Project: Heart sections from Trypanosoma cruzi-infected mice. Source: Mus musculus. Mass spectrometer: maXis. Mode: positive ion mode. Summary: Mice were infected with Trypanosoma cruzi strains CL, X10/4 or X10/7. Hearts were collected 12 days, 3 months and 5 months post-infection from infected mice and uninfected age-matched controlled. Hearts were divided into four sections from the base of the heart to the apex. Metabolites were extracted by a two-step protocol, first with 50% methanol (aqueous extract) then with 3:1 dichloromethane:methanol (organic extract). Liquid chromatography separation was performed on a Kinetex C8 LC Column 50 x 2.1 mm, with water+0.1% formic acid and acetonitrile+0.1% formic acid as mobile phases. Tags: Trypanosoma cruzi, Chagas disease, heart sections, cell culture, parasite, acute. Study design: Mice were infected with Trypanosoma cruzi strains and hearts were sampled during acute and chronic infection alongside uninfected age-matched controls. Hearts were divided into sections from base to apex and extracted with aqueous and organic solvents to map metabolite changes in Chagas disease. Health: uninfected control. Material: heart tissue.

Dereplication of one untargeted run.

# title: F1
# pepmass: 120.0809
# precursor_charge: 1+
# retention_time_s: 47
m/z 77.0389: 8 "C6H5+ (C2H5N lost)"
m/z 91.0543: 16 "C7H7+ (CH3N lost)"
m/z 92.0235: 4
m/z 93.0706: 6 "C7H9+ (HCN lost)"
m/z 95.0501: 7
m/z 103.0541: 100 "C8H7+ (NH3 lost)"
m/z 104.0595: 4
m/z 105.0458: 23
m/z 118.0653: 3
m/z 120.0810: 90 "C8H10N+ (precursor)"
Assignment: Ion formula C8H10N+; adduct and structure open. Confidence 1.00.

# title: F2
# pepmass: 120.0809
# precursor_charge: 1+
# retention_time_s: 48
m/z 77.0395: 6 "C6H5+ (C2H5N lost)"
m/z 91.0551: 19 "C7H7+ (CH3N lost)"
m/z 93.0704: 16 "C7H9+ (HCN lost)"
m/z 95.0485: 6
m/z 103.0545: 100 "C8H7+ (NH3 lost)"
m/z 105.0449: 27
m/z 120.0809: 97 "C8H10N+ (precursor)"
Assignment: Ion formula C8H10N+; adduct and structure open. Confidence 1.00.

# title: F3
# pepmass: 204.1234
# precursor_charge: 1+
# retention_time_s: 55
m/z 77.0045: 11
m/z 84.0863: 13
m/z 85.0285: 100 "C4H5O2+ (C5H13NO2 lost)"
m/z 86.0303: 7
m/z 86.0997: 10
m/z 89.0330: 6
m/z 94.9872: 8
m/z 95.0165: 15
m/z 97.0310: 13
m/z 105.0574: 7
m/z 117.0367: 10
m/z 118.0669: 11
m/z 128.9494: 8
m/z 139.0567: 8
m/z 145.0495: 9 "C6H9O4+ (C3H9N lost)"
m/z 157.9792: 8
m/z 204.1231: 17 "C9H18NO4+ (precursor)"
Assignment: Ion formula C9H18NO4+; adduct and structure open. Confidence 0.98.

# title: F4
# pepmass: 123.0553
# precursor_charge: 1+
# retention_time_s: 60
m/z 78.0341: 15 "C5H4N+ (CH3NO lost)"
m/z 79.0420: 3
m/z 80.0495: 90 "C5H6N+ (HNCO lost)"
m/z 96.0445: 16 "C5H6NO+ (HCN lost)"
m/z 106.0304: 5
m/z 123.0554: 100 "C6H7N2O+ (precursor)"
Assignment: Ion formula C6H7N2O+; adduct and structure open. Likely class: Pyridines and derivatives. Confidence 1.00.

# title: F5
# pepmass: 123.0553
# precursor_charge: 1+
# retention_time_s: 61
m/z 78.0335: 16 "C5H4N+ (CH3NO lost)"
m/z 80.0496: 85 "C5H6N+ (HNCO lost)"
m/z 81.0525: 4
m/z 96.0449: 16 "C5H6NO+ (HCN lost)"
m/z 106.0281: 4 "C6H4NO+ (NH3 lost)"
m/z 123.0552: 100 "C6H7N2O+ (precursor)"
Assignment: Ion formula C6H7N2O+; adduct and structure open. Likely class: Pyridines and derivatives. Confidence 1.00.

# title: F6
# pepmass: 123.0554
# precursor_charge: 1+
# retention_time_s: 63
m/z 78.0336: 23 "C5H4N+ (CH3NO lost)"
m/z 80.0494: 93 "C5H6N+ (HNCO lost)"
m/z 96.0443: 14 "C5H6NO+ (HCN lost)"
m/z 123.0550: 100 "C6H7N2O+ (precursor)"
Assignment: Ion formula C6H7N2O+; adduct and structure open. Likely class: Pyridines and derivatives. Confidence 1.00.

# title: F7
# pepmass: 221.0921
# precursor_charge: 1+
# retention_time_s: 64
m/z 84.0389: 9
m/z 84.0832: 8
m/z 91.0546: 6 "C7H7+ (C4H6N2O3 lost)"
m/z 94.0640: 8 "C6H8N+ (C5H5NO3 lost)"
m/z 103.0553: 9 "C8H7+ (C3H6N2O3 lost)"
m/z 118.9209: 6
m/z 120.0842: 6
m/z 123.0668: 23 "C7H9NO+•"
m/z 125.0228: 10 "C6H5O3+ (C5H8N2 lost)"
m/z 128.9254: 5
m/z 130.0656: 100 "C9H8N+ (C2H5NO3 lost)"
m/z 130.1269: 3
m/z 130.9979: 6
m/z 132.0494: 32
m/z 136.0779: 5
m/z 137.0429: 11
m/z 138.0842: 7
m/z 139.0562: 7
m/z 147.0911: 7 "C9H11N2+ (C2H2O3 lost)"
m/z 148.0749: 7 "C9H10NO+ (C2H3NO2 lost)"
m/z 157.0800: 43
m/z 158.0601: 49 "C10H8NO+ (CH5NO2 lost)"
m/z 159.0538: 7
m/z 164.0714: 8 "C9H10NO2+ (C2H3NO lost)"
m/z 167.0711: 7 "C9H11O3+ (C2H2N2 lost)"
m/z 170.8996: 9
m/z 175.0871: 54 "C10H11N2O+ (CH2O2 lost)"
m/z 176.9482: 6
m/z 204.0654: 16 "C11H10NO3+ (NH3 lost)"
m/z 221.0904: 7 "C11H13N2O3+ (precursor)"
Assignment: Likely formula C11H12N2O3 ([M+H]+, ion C11H13N2O3+). Confidence 0.93.
Structure candidates for C11H12N2O3 [M+H]+, most likely first: Oxindolylalanine, NC(CC1C(=O)Nc2ccccc21)C(=O)O: 0.47 | O=C(O)C1CC2c3ccccc3NOC2N1: 0.07 | O=C(O)C1CC2(O)c3ccccc3NC2N1: 0.04 | O=C(O)C1NC2Nc3ccccc3C2C1O: 0.04 | none of these: 0.38

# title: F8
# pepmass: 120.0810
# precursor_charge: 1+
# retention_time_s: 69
m/z 77.0395: 6 "C6H5+ (C2H5N lost)"
m/z 80.0485: 6 "C5H6N+ (C3H4 lost)"
m/z 84.9585: 6
m/z 91.0518: 12
m/z 92.0554: 6
m/z 97.0464: 4
m/z 102.0460: 5
m/z 103.0543: 100 "C8H7+ (NH3 lost)"
m/z 104.0564: 7
m/z 105.0443: 30
m/z 105.0705: 6
m/z 120.0812: 86 "C8H10N+ (precursor)"
Assignment: Ion formula C8H10N+; adduct and structure open. Confidence 1.00.

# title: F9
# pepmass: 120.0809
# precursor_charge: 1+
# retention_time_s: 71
m/z 90.9476: 5
m/z 91.0538: 32 "C7H7+ (CH3N lost)"
m/z 95.0484: 10
m/z 103.0544: 100 "C8H7+ (NH3 lost)"
m/z 104.0571: 13
m/z 105.0443: 8
m/z 105.9574: 7
m/z 110.0622: 10
m/z 120.0810: 67 "C8H10N+ (precursor)"
Assignment: Ion formula C8H10N+; adduct and structure open. Confidence 1.00.

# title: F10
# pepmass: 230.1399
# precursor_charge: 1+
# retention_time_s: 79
m/z 80.0636: 8
m/z 85.0287: 100 "C4H5O2+ (C7H15NO2 lost)"
m/z 85.0893: 5
m/z 86.0305: 12
m/z 90.9478: 4
m/z 96.0795: 10
m/z 97.0965: 5
m/z 97.9683: 4
m/z 101.9410: 4
m/z 114.0557: 4 "C5H8NO2+ (C6H12O2 lost)"
m/z 123.0445: 6 "C7H7O2+ (C4H13NO2 lost)"
m/z 124.0625: 6
m/z 125.0974: 5
m/z 129.0667: 5
m/z 129.1046: 5
m/z 130.9364: 6
m/z 132.0802: 7 "C9H10N+ (C2H10O4 lost)"
m/z 139.0436: 4
m/z 141.0171: 4
m/z 142.0862: 18 "C7H12NO2+ (C4H8O2 lost)"
m/z 144.1005: 4
m/z 154.0651: 6
m/z 155.0697: 7 "C8H11O3+ (C3H9NO lost)"
m/z 158.0621: 6
m/z 167.0724: 6
m/z 171.0643: 9 "C8H11O4+ (C3H9N lost)"
m/z 173.0846: 6
m/z 178.9643: 4
m/z 182.9995: 7
m/z 184.0783: 6
m/z 186.9596: 7
m/z 187.9361: 5
m/z 191.0214: 6
m/z 211.1073: 10
m/z 212.0680: 5
m/z 230.1423: 13
Assignment: CAR 4:1, C11H19NO4, [M+H]+; acylcarnitine by its class-specific fragments.

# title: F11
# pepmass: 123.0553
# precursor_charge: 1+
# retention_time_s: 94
m/z 78.0332: 16 "C5H4N+ (CH3NO lost)"
m/z 80.0493: 82 "C5H6N+ (HNCO lost)"
m/z 96.0444: 18 "C5H6NO+ (HCN lost)"
m/z 105.0454: 3
m/z 106.0286: 3 "C6H4NO+ (NH3 lost)"
m/z 123.0555: 100 "C6H7N2O+ (precursor)"
Assignment: Ion formula C6H7N2O+; adduct and structure open. Likely class: Pyridines and derivatives. Confidence 1.00.

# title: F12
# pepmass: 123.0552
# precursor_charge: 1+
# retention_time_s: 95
m/z 78.0335: 15 "C5H4N+ (CH3NO lost)"
m/z 80.0493: 93 "C5H6N+ (HNCO lost)"
m/z 81.0533: 3
m/z 96.0442: 15 "C5H6NO+ (HCN lost)"
m/z 106.0286: 4
m/z 123.0548: 100 "C6H7N2O+ (precursor)"
Assignment: Ion formula C6H7N2O+; adduct and structure open. Likely class: Pyridines and derivatives. Confidence 1.00.

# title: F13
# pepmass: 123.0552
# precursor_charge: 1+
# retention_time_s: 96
m/z 78.0337: 11 "C5H4N+ (CH3NO lost)"
m/z 80.0495: 83 "C5H6N+ (HNCO lost)"
m/z 81.0559: 3
m/z 96.0451: 13 "C5H6NO+ (HCN lost)"
m/z 123.0552: 100 "C6H7N2O+ (precursor)"
Assignment: Nicotinamide, NC(=O)c1cccnc1; C6H6N2O, [M+H]+. No standard was run. Likely class: Pyridines and derivatives. Confidence 0.90.
Structure candidates for C6H6N2O [M+H]+, most likely first: Nicotinamide, NC(=O)c1cccnc1: 0.90 | none of these: 0.10

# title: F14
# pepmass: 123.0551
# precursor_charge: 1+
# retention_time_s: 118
m/z 78.0347: 10 "C5H4N+ (CH3NO lost)"
m/z 79.0405: 2
m/z 80.0492: 56 "C5H6N+ (HNCO lost)"
m/z 81.0523: 2
m/z 96.0442: 9 "C5H6NO+ (HCN lost)"
m/z 106.0282: 4 "C6H4NO+ (NH3 lost)"
m/z 123.0550: 100 "C6H7N2O+ (precursor)"
Assignment: Nicotinamide, NC(=O)c1cccnc1; C6H6N2O, [M+H]+. No standard was run. Likely class: Pyridines and derivatives. Confidence 0.91.
Structure candidates for C6H6N2O [M+H]+, most likely first: Nicotinamide, NC(=O)c1cccnc1: 0.91 | none of these: 0.09

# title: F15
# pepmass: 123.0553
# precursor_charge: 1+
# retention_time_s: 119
m/z 78.0333: 8 "C5H4N+ (CH3NO lost)"
m/z 80.0497: 65 "C5H6N+ (HNCO lost)"
m/z 96.0441: 11 "C5H6NO+ (HCN lost)"
m/z 123.0555: 100 "C6H7N2O+ (precursor)"
Assignment: Nicotinamide, NC(=O)c1cccnc1; C6H6N2O, [M+H]+. No standard was run. Likely class: Pyridines and derivatives. Confidence 0.90.
Structure candidates for C6H6N2O [M+H]+, most likely first: Nicotinamide, NC(=O)c1cccnc1: 0.90 | none of these: 0.10

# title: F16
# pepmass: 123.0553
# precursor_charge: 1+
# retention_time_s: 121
m/z 78.0339: 13 "C5H4N+ (CH3NO lost)"
m/z 80.0495: 63 "C5H6N+ (HNCO lost)"
m/z 96.0436: 14 "C5H6NO+ (HCN lost)"
m/z 106.0280: 3 "C6H4NO+ (NH3 lost)"
m/z 123.0551: 100 "C6H7N2O+ (precursor)"
Assignment: Nicotinamide, NC(=O)c1cccnc1; C6H6N2O, [M+H]+. No standard was run. Likely class: Pyridines and derivatives. Confidence 0.91.
Structure candidates for C6H6N2O [M+H]+, most likely first: Nicotinamide, NC(=O)c1cccnc1: 0.91 | none of these: 0.09

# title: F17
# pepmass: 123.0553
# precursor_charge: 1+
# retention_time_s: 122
m/z 78.0347: 9 "C5H4N+ (CH3NO lost)"
m/z 80.0492: 73 "C5H6N+ (HNCO lost)"
m/z 81.0530: 5
m/z 96.0437: 21 "C5H6NO+ (HCN lost)"
m/z 105.0460: 2
m/z 123.0554: 100 "C6H7N2O+ (precursor)"
Assignment: Nicotinamide, NC(=O)c1cccnc1; C6H6N2O, [M+H]+. No standard was run. Likely class: Pyridines and derivatives. Confidence 0.91.
Structure candidates for C6H6N2O [M+H]+, most likely first: Nicotinamide, NC(=O)c1cccnc1: 0.91 | none of these: 0.09

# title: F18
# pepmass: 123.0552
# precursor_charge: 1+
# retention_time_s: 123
m/z 78.0333: 12 "C5H4N+ (CH3NO lost)"
m/z 80.0489: 70 "C5H6N+ (HNCO lost)"
m/z 81.0523: 3
m/z 96.0435: 15 "C5H6NO+ (HCN lost)"
m/z 106.0290: 3
m/z 123.0547: 100 "C6H7N2O+ (precursor)"
Assignment: Nicotinamide, NC(=O)c1cccnc1; C6H6N2O, [M+H]+. No standard was run. Likely class: Pyridines and derivatives. Confidence 0.91.
Structure candidates for C6H6N2O [M+H]+, most likely first: Nicotinamide, NC(=O)c1cccnc1: 0.91 | none of these: 0.09
